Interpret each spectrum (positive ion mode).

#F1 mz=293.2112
81.070 (70%) (C6H9+), 95.086 (59%) (C7H11+),
99.044 (64%) (C5H7O2+), 109.065 (69%) (C7H9O+),
109.101 (50%) (C8H13+), 121.101 (70%),
123.080 (68%), 131.086 (74%) (C10H11+),
137.096 (67%) (C9H13O+), 165.091 (61%) (C10H13O2+),
183.102 (100%) (C10H15O3+), 217.159 (57%) (C15H21O+),
257.190 (70%) (C18H25O+), 275.201 (93%) (C18H27O2+)
What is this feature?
The ion is C18H29O3+. Estimated probability 1.00. RT = 10.0 min

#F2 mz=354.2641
81.070 (13%) (C6H9+), 95.086 (15%) (C7H11+),
107.086 (10%) (C8H11+), 109.101 (17%) (C8H13+),
112.076 (10%), 121.101 (10%),
133.101 (10%), 147.117 (9%) (C11H15+),
154.123 (100%) (C9H16NO+), 172.133 (65%) (C9H18NO2+),
273.221 (12%) (C19H29O+), 301.216 (16%) (C20H29O2+),
319.227 (26%) (C20H31O3+), 337.237 (17%) (C20H33O4+)
What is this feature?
The ion is C20H36NO4+. Estimated probability 1.00. RT = 9.8 min

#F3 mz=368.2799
81.070 (8%) (C6H9+), 85.065 (6%) (C5H9O+),
91.054 (12%) (C7H7+), 93.070 (7%) (C7H9+),
95.086 (13%) (C7H11+), 107.086 (6%) (C8H11+),
109.101 (14%) (C8H13+), 119.086 (7%) (C9H11+),
133.101 (5%), 154.123 (100%) (C9H16NO+),
172.133 (67%) (C9H18NO2+), 186.149 (17%) (C10H20NO2+),
214.180 (6%) (C12H24NO2+), 305.211 (6%) (C19H29O3+)
What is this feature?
The ion is C21H38NO4+. Estimated probability 0.99. RT = 10.1 min

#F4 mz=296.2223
84.081 (3%), 155.086 (3%),
156.175 (7%) (C10H22N+), 157.101 (8%) (C12H13+),
169.101 (7%), 173.133 (5%),
182.109 (7%), 184.206 (9%) (C12H26N+),
195.138 (3%), 197.133 (33%) (C15H17+),
205.122 (4%), 215.143 (100%) (C15H19O+),
247.169 (17%) (C16H23O2+), 279.196 (4%) (C17H27O3+)
What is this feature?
C17H30NO3+; most likely C17H26O3 as [M+NH4]+. No structure assigned. Estimated probability 0.93. RT = 10.0 min

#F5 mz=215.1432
143.086 (10%) (C11H11+), 145.101 (13%) (C11H13+),
155.086 (19%) (C12H11+), 156.094 (16%) (C12H12+•),
157.101 (49%) (C12H13+), 158.109 (15%) (C12H14+•),
159.081 (10%) (C11H11O+), 159.117 (9%) (C12H15+),
169.101 (32%) (C13H13+), 173.096 (13%) (C12H13O+),
173.133 (27%) (C13H17+), 182.109 (39%) (C14H14+•),
197.133 (82%) (C15H17+), 215.143 (100%) (C15H19O+ precursor)
Identity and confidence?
The ion is C15H19O+. Likely class: Prenol lipids. Estimated probability 1.00. May be an in-source fragment of F4. RT = 9.9 min

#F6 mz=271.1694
95.086 (7%) (C7H11+), 119.086 (8%) (C9H11+),
175.148 (15%) (C13H19+), 185.133 (9%) (C14H17+),
197.133 (10%) (C15H17+), 213.127 (33%) (C15H17O+),
221.154 (8%) (C14H21O2+), 224.120 (34%) (C16H16O+•),
225.128 (39%) (C16H17O+), 235.148 (8%) (C18H19+),
253.159 (64%) (C18H21O+), 254.112 (39%),
257.175 (28%), 271.169 (100%) (C18H23O2+ precursor)
Identity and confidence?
The ion is C18H23O2+. Estimated probability 1.00. RT = 10.0 min

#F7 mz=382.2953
81.070 (8%) (C6H9+), 95.086 (13%) (C7H11+),
107.086 (11%) (C8H11+), 109.101 (19%) (C8H13+),
119.086 (8%) (C9H11+), 121.101 (8%),
154.123 (100%) (C9H16NO+), 172.133 (79%) (C9H18NO2+),
210.185 (13%) (C13H24NO+), 291.196 (8%),
329.247 (9%) (C22H33O2+), 347.258 (23%) (C22H35O3+),
364.299 (12%), 365.268 (8%) (C22H37O4+)
Which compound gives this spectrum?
The ion is C22H40NO4+. Estimated probability 1.00. RT = 9.9 min

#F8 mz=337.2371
95.086 (64%) (C7H11+), 107.086 (64%) (C8H11+),
109.101 (49%) (C8H13+), 119.086 (44%) (C9H11+),
121.101 (57%), 133.101 (73%),
135.117 (46%) (C10H15+), 147.117 (57%) (C11H15+),
151.112 (43%) (C10H15O+), 159.117 (44%) (C12H15+),
173.133 (61%) (C13H17+), 217.195 (100%) (C16H25+),
301.217 (41%) (C20H29O2+), 319.211 (49%)
What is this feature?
The ion is C20H33O4+. Estimated probability 1.00. RT = 10.1 min

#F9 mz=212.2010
83.049 (65%) (C5H7O+), 130.159 (54%) (C8H20N+),
156.139 (3%) (C9H18NO+), 212.201 (100%) (C13H26NO+ precursor)
What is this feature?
C13H26NO+; most likely C13H25NO as [M+H]+. No structure assigned. Estimated probability 0.99. RT = 10.1 min.
Chance of each structure for C13H25NO [M+H]+: 0.14 CCCCCCCCNC(=O)C=C(C)C (in silico); 0.07 N,N-dibutyl-3-methylbut-2-enamide, CCCCN(CCCC)C(=O)C=C(C)C; 0.79 other

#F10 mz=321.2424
93.070 (57%) (C7H9+), 95.086 (62%) (C7H11+),
107.086 (62%) (C8H11+), 109.101 (61%) (C8H13+),
119.086 (54%) (C9H11+), 121.101 (57%),
133.101 (61%), 147.117 (49%) (C11H15+),
159.117 (58%) (C12H15+), 161.133 (52%) (C12H17+),
175.148 (100%) (C13H19+), 285.221 (50%) (C20H29O+),
303.232 (76%) (C20H31O2+), 321.242 (71%) (C20H33O3+ precursor)
What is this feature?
C20H33O3+; most likely C20H32O3 as [M+H]+. No structure assigned. Likely class: Prenol lipids. Estimated probability 0.82. RT = 9.8 min

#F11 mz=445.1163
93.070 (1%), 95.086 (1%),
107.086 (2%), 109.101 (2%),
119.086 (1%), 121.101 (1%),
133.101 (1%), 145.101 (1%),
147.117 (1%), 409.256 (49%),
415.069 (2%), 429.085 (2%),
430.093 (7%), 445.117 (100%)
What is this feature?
Unassigned. RT = 9.8 min

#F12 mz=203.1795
95.086 (4%) (C7H11+), 105.070 (7%) (C8H9+),
107.086 (4%) (C8H11+), 119.086 (13%) (C9H11+),
131.086 (5%) (C10H11+), 133.101 (16%),
145.101 (5%) (C11H13+), 147.117 (100%) (C11H15+),
157.101 (3%), 159.117 (4%),
161.096 (4%), 161.133 (25%) (C12H17+),
185.133 (3%), 203.180 (28%) (C15H23+ precursor)
What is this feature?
The ion is C15H23+. Estimated probability 1.00. RT = 9.9 min

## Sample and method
Source given for the study: environmental samples
MS platform: Q Exactive
Study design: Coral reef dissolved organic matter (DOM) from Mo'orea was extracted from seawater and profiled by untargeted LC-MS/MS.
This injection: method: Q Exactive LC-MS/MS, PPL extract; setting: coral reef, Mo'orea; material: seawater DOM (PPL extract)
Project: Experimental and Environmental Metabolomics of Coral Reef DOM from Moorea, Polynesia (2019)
